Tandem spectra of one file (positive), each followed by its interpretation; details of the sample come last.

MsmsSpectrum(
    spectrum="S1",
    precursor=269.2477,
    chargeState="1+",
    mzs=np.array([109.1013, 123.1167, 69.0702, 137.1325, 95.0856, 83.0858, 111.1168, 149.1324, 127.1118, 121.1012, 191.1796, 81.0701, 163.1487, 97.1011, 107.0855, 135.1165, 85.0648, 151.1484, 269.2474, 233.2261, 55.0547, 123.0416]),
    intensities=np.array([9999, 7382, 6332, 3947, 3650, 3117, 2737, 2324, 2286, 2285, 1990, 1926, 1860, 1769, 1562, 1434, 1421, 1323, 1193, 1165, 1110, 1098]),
    label=["C8H13+", "C9H15+", "C5H9+", "C10H17+", "C7H11+", "C6H11+", "C8H15+", "", "C8H15O+", "C9H13+", "C14H23+ (C3H10O2 lost)", "C6H9+", "", "C7H13+", "C8H11+", "C10H15+", "C5H9O+", "C11H19+", "C17H33O2+ (precursor)", "C17H29+ (2 H2O lost)", "C4H7+", ""]
)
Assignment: Likely formula C17H32O2 ([M+H]+, ion C17H33O2+). Elutes at 6.5 min.
Structure candidates for C17H32O2 [M+H]+, most likely first: CC(O)CC1C(C)(O)CCC2C(C)(C)CCCC21C: 0.16 | not listed: 0.84

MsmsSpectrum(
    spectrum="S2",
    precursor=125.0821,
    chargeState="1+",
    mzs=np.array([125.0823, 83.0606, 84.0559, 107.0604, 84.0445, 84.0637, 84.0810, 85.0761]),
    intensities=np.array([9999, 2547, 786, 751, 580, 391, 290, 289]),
    label=["C5H9N4+ (precursor)", "C4H7N2+ (CH2N2 lost)", "C3H6N3+ (C2H3N lost)", "", "", "", "", "C4H9N2+ (CN2 lost)"]
)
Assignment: Composition C5H9N4+; not identified further. Elutes at 11.8 min.

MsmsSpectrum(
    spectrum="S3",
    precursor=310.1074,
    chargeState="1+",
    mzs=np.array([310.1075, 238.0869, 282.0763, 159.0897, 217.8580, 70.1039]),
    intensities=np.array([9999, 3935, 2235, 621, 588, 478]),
    label=["C18H16NO4+ (precursor)", "C15H12NO2+ (C3H4O2 lost)", "C16H12NO4+ (C2H4 lost)", "", "", ""]
)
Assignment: Composition C18H16NO4+; not identified further. Elutes at 2.5 min.

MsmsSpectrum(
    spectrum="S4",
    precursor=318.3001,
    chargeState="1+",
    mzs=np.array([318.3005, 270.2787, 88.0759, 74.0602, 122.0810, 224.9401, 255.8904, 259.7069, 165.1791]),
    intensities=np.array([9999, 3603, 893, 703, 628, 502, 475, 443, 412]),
    label=["C18H40NO3+ (precursor)", "C17H36NO+ (CH4O2 lost)", "C4H10NO+", "C3H8NO+", "C4H12NO3+", "", "", "", ""]
)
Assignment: Composition C18H40NO3+; not identified further. Elutes at 5.7 min.
Structure candidates for C18H39NO3 [M+H]+, most likely first: N,N-bis(2-hydroxyethyl)tetradecan-1-amine oxide, CCCCCCCCCCCCCC[N+]([O-])(CCO)CCO: 0.27 | not listed: 0.73

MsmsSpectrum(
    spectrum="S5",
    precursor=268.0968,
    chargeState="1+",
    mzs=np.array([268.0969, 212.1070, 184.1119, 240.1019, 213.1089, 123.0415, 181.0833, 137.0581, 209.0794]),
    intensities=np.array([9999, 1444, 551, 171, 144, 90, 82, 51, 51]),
    label=["C16H14NO3+ (precursor)", "C14H14NO+ (C2O2 lost)", "C13H14N+ (C3O3 lost)", "C15H14NO2+ (CO lost)", "", "", "", "", ""]
)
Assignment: Composition C16H14NO3+; not identified further. Class: Coumarins and derivatives. Elutes at 4.9 min.
Structure candidates for C16H15NO4 [M+H-H2O]+, most likely first: Coumarin 343, O=C(O)c1cc2cc3c4c(c2oc1=O)CCCN4CCC3: 0.30 | not listed: 0.70

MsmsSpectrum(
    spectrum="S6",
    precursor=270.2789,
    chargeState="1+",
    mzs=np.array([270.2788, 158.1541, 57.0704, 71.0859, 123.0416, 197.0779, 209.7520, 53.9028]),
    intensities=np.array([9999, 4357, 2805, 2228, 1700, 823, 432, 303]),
    label=["C17H36NO+ (precursor)", "C9H20NO+", "C4H9+", "C5H11+", "", "", "", ""]
)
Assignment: Likely formula C17H35NO ([M+H]+, ion C17H36NO+). Elutes at 7.7 min.
Structure candidates for C17H35NO [M+H]+, most likely first: N,N-bis(2-ethylhexyl)formamide, CCCCC(CC)CN(C=O)CC(CC)CCCC: 0.28 | N,N-dioctylformamide, CCCCCCCCN(C=O)CCCCCCCC: 0.06 | N-octylnonanamide, CCCCCCCCNC(=O)CCCCCCCC: 0.04 | not listed: 0.62

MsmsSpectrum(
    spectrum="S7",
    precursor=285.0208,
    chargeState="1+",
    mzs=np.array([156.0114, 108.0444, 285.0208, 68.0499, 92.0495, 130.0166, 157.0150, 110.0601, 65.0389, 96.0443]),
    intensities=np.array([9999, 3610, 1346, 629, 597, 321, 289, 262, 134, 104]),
    label=["C6H6NO2S+", "C6H6NO+", "C10H10ClN4O2S+ (precursor)", "C4H6N+", "C6H6N+", "C4H5ClN3+", "", "C6H8NO+", "C5H5+", "C5H6NO+"]
)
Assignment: C10H9ClN4O2S, seen as [M+H]+. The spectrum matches Sulfachloropyridazine, Nc1ccc(S(=O)(=O)Nc2ccc(Cl)nn2)cc1 (MSI level 2). Alternative with the same formula: Sulfaclozine (Nc1ccc(S(=O)(=O)Nc2cncc(Cl)n2)cc1). Compound class: Benzenoids / Benzene and substituted derivatives. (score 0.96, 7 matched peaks). Elutes at 2.8 min.

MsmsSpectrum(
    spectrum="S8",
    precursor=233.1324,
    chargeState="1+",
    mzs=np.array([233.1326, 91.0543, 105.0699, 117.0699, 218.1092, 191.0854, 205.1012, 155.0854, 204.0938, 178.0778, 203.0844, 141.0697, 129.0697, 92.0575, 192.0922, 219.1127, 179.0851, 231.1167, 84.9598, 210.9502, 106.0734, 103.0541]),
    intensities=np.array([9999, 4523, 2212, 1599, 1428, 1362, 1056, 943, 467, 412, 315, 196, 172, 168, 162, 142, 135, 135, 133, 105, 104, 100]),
    label=["C18H17+ (precursor)", "C7H7+", "C8H9+", "C9H9+", "C17H14+•", "C15H11+ (C3H6 lost)", "C16H13+ (C2H4 lost)", "C12H11+ (C6H6 lost)", "C16H12+•", "", "", "C11H9+ (C7H8 lost)", "", "", "", "", "", "", "", "", "", ""]
)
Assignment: Composition C18H17+; not identified further. Elutes at 4.3 min.

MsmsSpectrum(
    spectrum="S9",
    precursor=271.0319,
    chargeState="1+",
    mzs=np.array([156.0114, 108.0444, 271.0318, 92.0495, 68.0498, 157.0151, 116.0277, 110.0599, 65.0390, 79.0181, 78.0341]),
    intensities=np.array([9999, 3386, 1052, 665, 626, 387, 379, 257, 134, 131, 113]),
    label=["C6H6NO2S+", "C6H6NO+", "C9H11N4O2S2+ (precursor)", "C6H6N+", "", "", "C3H6N3S+", "C6H8NO+", "", "", ""]
)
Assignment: sulfamethizole, C9H10N4O2S2, [M+H]+, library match (level 2). SMILES Cc1nnc(NS(=O)(=O)c2ccc(N)cc2)s1. Compound class: Benzene and substituted derivatives. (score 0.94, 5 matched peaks). Elutes at 2.4 min.

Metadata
Mass spectrometer: Q Exactive
Preparation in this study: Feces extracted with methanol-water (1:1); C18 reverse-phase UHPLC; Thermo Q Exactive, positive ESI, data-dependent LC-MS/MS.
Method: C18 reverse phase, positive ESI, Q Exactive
Run type: standard
Dataset: SD Zoo - Rhino fecal samples 2019
